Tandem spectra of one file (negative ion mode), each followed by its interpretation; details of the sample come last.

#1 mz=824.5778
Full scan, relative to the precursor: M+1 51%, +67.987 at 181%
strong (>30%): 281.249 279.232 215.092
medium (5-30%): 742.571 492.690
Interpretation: Not annotated. tR 16.5 min. Collision energy 30.

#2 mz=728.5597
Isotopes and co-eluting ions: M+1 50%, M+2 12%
strong (>30%): 281.249 [C18H33O2-]
medium (5-30%): 728.560 [C41H79NO7P- precursor] 464.315 [C23H47NO6P-] 282.252
weak (<5%): 446.304 [C23H45NO5P-]
Interpretation: Ion C41H79NO7P-, likely [M-H]- of C41H80NO7P; structure open. Confidence 0.99. tR 16.5 min. Collision energy 30.

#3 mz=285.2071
strong (>30%): 285.208 [C16H29O4- precursor] 267.197 [C16H27O3-] 59.014 [C2H3O2-]
medium (5-30%): 256.313 121.029 [C7H5O2-] 91.011 87.009 [C3H3O3-]
Interpretation: Composition C16H29O4-; not identified further. Confidence 1.00. tR 16.5 min. Collision energy 30.

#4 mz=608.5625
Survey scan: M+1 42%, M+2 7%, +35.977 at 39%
strong (>30%): 608.563 [C38H74NO4- precursor]
medium (5-30%): 560.541 [C37H70NO2-] 382.333 [C23H44NO3-] 366.338 [C23H44NO2-] 341.307 [C21H41O3-] 295.301 [C20H39O-] 254.249 [C16H32NO-]
weak (<5%): 591.554 590.553 [C38H72NO3-] 590.443 578.551 [C37H72NO3-] 576.536 [C37H70NO3-] 384.348 [C23H46NO3-] 383.333 348.329 340.322 [C21H42NO2-] 323.296 [C21H39O2-] 284.259 [C17H34NO2-] 276.233 [C18H30NO-] 266.249 [C17H32NO-] 252.234 [C16H30NO-] 249.224 236.240 225.224 223.207 [C15H27O-]
Interpretation: Composition C38H74NO4-; not identified further. Confidence 1.00. tR 16.5 min. Collision energy 30.

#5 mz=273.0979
strong (>30%): 273.100 [C12H17O7- precursor] 213.077 [C10H13O5-] 87.009 [C3H3O3-] 59.014 [C2H3O2-]
medium (5-30%): 58.038
Interpretation: Composition C12H17O7-; not identified further. Confidence 0.99. tR 16.6 min. Collision energy 30.

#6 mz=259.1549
strong (>30%): 259.156 [C13H23O5- precursor] 87.009 [C3H3O3-] 59.014 [C2H3O2-]
medium (5-30%): 238.804 125.099 113.061 [C6H9O2-] 111.082 [C7H11O-] 99.046 [C5H7O2-]
Interpretation: Composition C13H23O5-; not identified further. Confidence 1.00. tR 16.5 min. Collision energy 30.

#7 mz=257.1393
strong (>30%): 257.141 [C13H21O5- precursor] 153.092 [C9H13O2-] 87.008 [C3H3O3-] 59.014 [C2H3O2-]
medium (5-30%): 215.123 155.071 [C8H11O3-] 113.061 [C6H9O2-] 97.066 [C6H9O-] 66.937
Interpretation: Composition C13H21O5-; not identified further. Confidence 0.95. tR 16.5 min. Collision energy 30.

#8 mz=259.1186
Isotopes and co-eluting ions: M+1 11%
strong (>30%): 259.119 [C12H19O6- precursor] 87.008 [C3H3O3-] 59.014 [C2H3O2-]
medium (5-30%): 143.071 [C7H11O3-] 135.975 116.100 113.061 [C6H9O2-] 99.045 [C5H7O2-] 97.066 [C6H9O-] 80.951 73.030 [C3H5O2-] 64.989 [HO4-] 57.035 [C3H5O-] 53.954
Interpretation: Composition C12H19O6-; not identified further. Confidence 1.00. tR 16.5 min. Collision energy 30.

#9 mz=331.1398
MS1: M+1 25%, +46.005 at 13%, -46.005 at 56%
strong (>30%): 59.014 [C2H3O2-]
medium (5-30%): 271.120 73.029 [C3H5O2-]
Interpretation: Composition C15H23O8-; not identified further. Confidence 0.99. tR 16.6 min. Collision energy 30.

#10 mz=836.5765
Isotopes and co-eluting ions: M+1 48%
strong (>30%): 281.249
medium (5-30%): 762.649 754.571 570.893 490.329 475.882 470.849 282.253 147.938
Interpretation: Not annotated. tR 16.5 min. Collision energy 30.

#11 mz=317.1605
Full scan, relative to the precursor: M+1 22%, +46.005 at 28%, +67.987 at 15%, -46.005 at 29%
strong (>30%): 99.045 [C5H7O2-] 87.009 [C3H3O3-] 59.014 [C2H3O2-]
medium (5-30%): 317.160 [C15H25O7- precursor] 234.974 171.972 127.041 [C6H7O3-] 113.062 57.035 [C3H5O-]
Interpretation: Composition C15H25O7-; not identified further. Confidence 0.92. tR 16.5 min. Collision energy 30.

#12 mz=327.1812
strong (>30%): 309.244 281.178 113.061 [C6H9O2-] 59.014 [C2H3O2-]
Interpretation: Composition C17H27O6-; not identified further. Confidence 0.94. tR 16.5 min. Collision energy 30.

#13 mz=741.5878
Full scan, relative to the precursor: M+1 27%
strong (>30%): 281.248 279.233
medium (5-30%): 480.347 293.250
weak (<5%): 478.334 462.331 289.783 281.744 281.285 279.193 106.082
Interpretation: Unknown. tR 16.5 min. Collision energy 30.

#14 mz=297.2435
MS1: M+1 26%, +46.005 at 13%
strong (>30%): 297.244 [C18H33O3- precursor]
medium (5-30%): 59.014 [C2H3O2-]
weak (<5%): 87.009 [C3H3O3-] 59.978 59.050 [C3H7O-]
Interpretation: Composition C18H33O3-; not identified further. Confidence 0.91. tR 16.5 min. Collision energy 30.

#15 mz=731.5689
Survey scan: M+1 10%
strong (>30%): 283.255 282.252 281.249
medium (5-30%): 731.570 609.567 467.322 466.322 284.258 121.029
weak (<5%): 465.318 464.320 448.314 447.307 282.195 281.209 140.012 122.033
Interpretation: No annotation. tR 16.6 min. Collision energy 30.

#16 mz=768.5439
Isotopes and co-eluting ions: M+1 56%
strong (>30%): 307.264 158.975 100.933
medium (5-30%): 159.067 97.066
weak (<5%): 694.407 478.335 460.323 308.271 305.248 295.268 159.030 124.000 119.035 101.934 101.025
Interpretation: No confident match or formula. tR 16.5 min. Collision energy 30.

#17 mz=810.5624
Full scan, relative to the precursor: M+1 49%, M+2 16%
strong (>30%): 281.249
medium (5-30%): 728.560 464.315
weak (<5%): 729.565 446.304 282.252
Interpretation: Unknown. tR 16.5 min. Collision energy 30.

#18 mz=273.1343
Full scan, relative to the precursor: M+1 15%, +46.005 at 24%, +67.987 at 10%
strong (>30%): 273.135 [C13H21O6- precursor] 213.077 [C10H13O5-] 87.009 [C3H3O3-] 59.014 [C2H3O2-]
medium (5-30%): 57.035 [C3H5O-]
Interpretation: Composition C13H21O6-; not identified further. Confidence 1.00. tR 16.5 min. Collision energy 30.

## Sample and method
Source: Caenorhabditis elegans
Instrument: Thermo Orbitrap ID-X Tribrid
Medium: NGM plates with OP50, 51 mM NaCl
Material: whole worms (day 1 adults)
Method: negative mode lipidomics, C18
Genotype: osm-8(dr170) mutant
Time: day 1 adult
Run details: sample source: C.Elegans tissue
Data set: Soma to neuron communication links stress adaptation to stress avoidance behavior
